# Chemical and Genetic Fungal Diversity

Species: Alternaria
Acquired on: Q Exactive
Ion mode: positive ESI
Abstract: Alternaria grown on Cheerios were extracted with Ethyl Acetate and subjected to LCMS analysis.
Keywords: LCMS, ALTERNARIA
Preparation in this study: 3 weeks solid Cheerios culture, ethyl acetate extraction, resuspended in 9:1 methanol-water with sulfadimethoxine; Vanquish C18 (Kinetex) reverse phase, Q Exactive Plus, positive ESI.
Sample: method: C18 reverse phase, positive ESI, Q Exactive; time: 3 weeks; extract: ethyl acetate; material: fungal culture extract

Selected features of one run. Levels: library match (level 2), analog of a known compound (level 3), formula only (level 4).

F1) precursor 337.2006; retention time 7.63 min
strong (>30%): 149.0960 [C10H13O+] 133.1011 [C10H13+] 111.0804 [C7H11O+] 95.0855 [C7H11+] 81.0699 [C6H9+]
medium (5-30%): 337.1989 [precursor] 171.1015 [C9H15O3+] 153.0909 [C9H13O2+] 93.0698 [C7H9+] 85.0648 [C5H9O+] 83.0855 [C6H11+] 69.0700 [C5H9+] 67.0543 [C5H7+] 55.0545 [C4H7+]
Interpretation: Likely formula C19H28O5 ([M+H]+, ion C19H29O5+).

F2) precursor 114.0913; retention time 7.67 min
strong (>30%): 114.0913 [precursor]
medium (5-30%): 69.0336 [C4H5O+]
weak (<5%): 97.0648 [C6H9O+] 97.0284 96.0807 [C6H10N+] 86.0599 [C4H8NO+] 79.0542 [C6H7+] 72.0808 [C4H10N+] 70.0651 [C4H8N+] 70.0369 70.0288 [C3H4NO+] 69.0699 [C5H9+] 68.0496 [C4H6N+] 67.0543 [C5H7+]
Interpretation: The ion is C6H12NO+.

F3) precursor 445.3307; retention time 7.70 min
strong (>30%): 427.3201 [C28H43O3+] 69.0699 [C5H9+]
medium (5-30%): 445.3311 [precursor] 428.3236 409.3097 [C28H41O2+] 385.3096 [C26H41O2+] 381.3148 [C27H41O+] 283.1689 189.0909 [C12H13O2+] 161.1323 [C12H17+] 125.1324 [C9H17+] 83.0854 [C6H11+] 81.0335 [C5H5O+] 57.0701 [C4H9+]
Interpretation: The ion is C28H45O4+.

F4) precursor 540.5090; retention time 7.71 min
strong (>30%): 540.5087 [precursor] 170.1539 [C10H20NO+]
medium (5-30%): 411.3041 354.3360 [C22H44NO2+] 340.3207 [C21H42NO2+] 283.2632 [C18H35O2+] 149.0743 123.1168 [C9H15+] 102.0913 [C5H12NO+]
weak (<5%): 523.3566 334.2737 171.1577 113.0961 [C7H13O+] 81.0698 [C6H9+]
Interpretation: C32H66N3O3+ fits the precursor and fragments; [M+H]+ of C32H65N3O3. Structure not assigned.

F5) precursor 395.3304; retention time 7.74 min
strong (>30%): 83.0855 [C6H11+] 69.0699 [C5H9+]
medium (5-30%): 395.3298 [precursor] 377.3198 [C28H41+] 311.2366 [C22H31O+] 293.2261 [C22H29+] 269.1897 [C19H25O+] 253.1948 [C19H25+] 251.1792 [C19H23+] 211.1480 [C16H19+] 199.1480 [C15H19+] 125.1324 [C9H17+] 81.0698 [C6H9+] 57.0701 [C4H9+]
Interpretation: Likely formula C28H42O ([M+H]+, ion C28H43O+). Likely class: Steroids and steroid derivatives.
Possible structures (probability): CC(C)C(C)C=CC(C)C1CC=C2C3=C(CCC21C)C1(C)CCC(O)CC1=CC3 as [M+H]+, p=34%; Cerevisterol, CC(C)C(C)C=CC(C)C1CCC2C3=CC(O)C4(O)CC(O)CCC4(C)C3CCC21C as [M+H-2H2O]+, p=14%; none of these, p=52%

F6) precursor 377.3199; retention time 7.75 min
strong (>30%): 377.3197 [precursor] 159.1167 [C12H15+] 157.1011 [C12H13+] 69.0699 [C5H9+]
medium (5-30%): 253.1946 [C19H25+] 251.1791 [C19H23+] 197.1324 [C15H17+] 171.1166 [C13H15+] 149.1323 [C11H17+] 125.1324 [C9H17+] 107.0855 [C8H11+] 83.0855 [C6H11+] 81.0699 [C6H9+] 57.0702 [C4H9+]
Interpretation: The ion is C28H41+.
Possible structures for C28H44O2 [M+H-2H2O]+ (probability): CC1=C(C=CC2=CCCC3(C)C2CCC3C(C)C=CC(C)C(C)C)CC(O)CC1O, p=6%; CC(C)C(C)C=CC(C)C1CCC2C3=C(CCC21C)C1(C)CCC(O)CC1(O)C=C3 (in silico), p=5%; none of these, p=89%

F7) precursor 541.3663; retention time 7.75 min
strong (>30%): 523.3563 [C29H51N2O4S+] 411.3034 [C23H43N2O2S+] 170.1538 [C10H20NO+] 149.0742 [C5H13N2OS+]
medium (5-30%): 340.3202 [C21H42NO2+] 334.2738 [C21H36NO2+] 261.1268 156.1382 [C9H18NO+] 132.0477 [C5H10NOS+] 131.0636 [C5H11N2S+] 123.1167 [C9H15+] 102.0372 [C4H8NS+] 81.0699 [C6H9+] 72.0443 [C3H6NO+]
Interpretation: Likely formula C29H52N2O5S ([M+H]+, ion C29H53N2O5S+). Likely class: Fatty Acyls.
Possible structures for C29H52N2O5S [M+H]+ (probability): CCCCCC=CCC=CCCCCCCCC(=O)SCCNC(=O)CCNC(=O)C(O)C(C)(C)CO (in silico), p=21%; none of these, p=79%

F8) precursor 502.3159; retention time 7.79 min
strong (>30%): 149.0960 [C10H13O+] 133.1011 [C10H13+]
medium (5-30%): 189.1120 [C9H17O4+] 171.1014 [C9H15O3+] 153.0909 [C9H13O2+] 134.1043 127.0752 111.0804 91.0541 [C7H7+] 85.0647 [C5H9O+] 57.0702
weak (<5%): 109.0647 [C7H9O+] 81.0699 69.0700
Interpretation: C29H40O6, [M+NH4]+: CCCc1ccc(C2OC(C(O)CO)C3OC(c4ccc(CCC)cc4)OC(CCC)C3O2)cc1 or an isomer (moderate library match). (Benzene and substituted derivatives)

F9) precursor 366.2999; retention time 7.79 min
strong (>30%): 306.2789 [C20H36NO+]
medium (5-30%): 324.2894 [C20H38NO2+] 307.2826 104.0706 [C4H10NO2+] 87.0440 [C4H7O2+] 62.0603 [C2H8NO+]
weak (<5%): 98.0600 86.0600 81.0699
Interpretation: Likely formula C22H39NO3 ([M+H]+, ion C22H40NO3+). Likely class: Fatty Acyls.
Possible structures for C22H39NO3 [M+H]+ (probability): CCCCCC=CCC=CCCCCCCCC(=O)NCCOC(C)=O (in silico), p=22%; none of these, p=78%

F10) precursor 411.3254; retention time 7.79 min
strong (>30%): 411.3262 [precursor] 393.3149 [C28H41O+] 214.1072 83.0855 [C6H11+] 69.0699 [C5H9+]
medium (5-30%): 375.3038 [C28H39+] 269.1899 [C19H25O+] 251.1791 [C19H23+] 182.1176 125.1324 [C9H17+] 109.1011 [C8H13+] 95.0854 [C7H11+] 81.0699 [C6H9+] 57.0701 [C4H9+]
Interpretation: The ion is C28H43O2+. Likely class: Steroids and steroid derivatives.

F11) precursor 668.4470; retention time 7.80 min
strong (>30%): 228.1592 [C12H22NO3+] 210.1486 [C12H20NO2+] 196.1331 [C11H18NO2+] 100.1120 [C6H14N+]
medium (5-30%): 541.3482 [C28H49N2O8+] 328.2113 [C17H30NO5+] 214.1435 [C11H20NO3+] 211.1520 200.1643 [C11H22NO2+] 186.1488 [C10H20NO2+] 86.0963 [C5H12N+]
weak (<5%): 441.2952 314.1958 [C16H28NO5+] 229.1624
Interpretation: The ion is C35H62N3O9+. Likely class: Peptidomimetics.

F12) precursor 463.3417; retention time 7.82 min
strong (>30%): 427.3209 [C28H43O3+] 303.1954 [C19H27O3+] 255.1743 179.1065 [C11H15O2+] 95.0856 [C7H11+] 83.0855 [C6H11+] 81.0699 [C6H9+] 69.0700 [C5H9+]
medium (5-30%): 445.3339 321.2066 [C19H29O4+] 285.1851 256.1773 109.1013 [C8H13+] 57.0702 [C4H9+]
Interpretation: The ion is C28H47O5+. Likely class: Steroids and steroid derivatives.
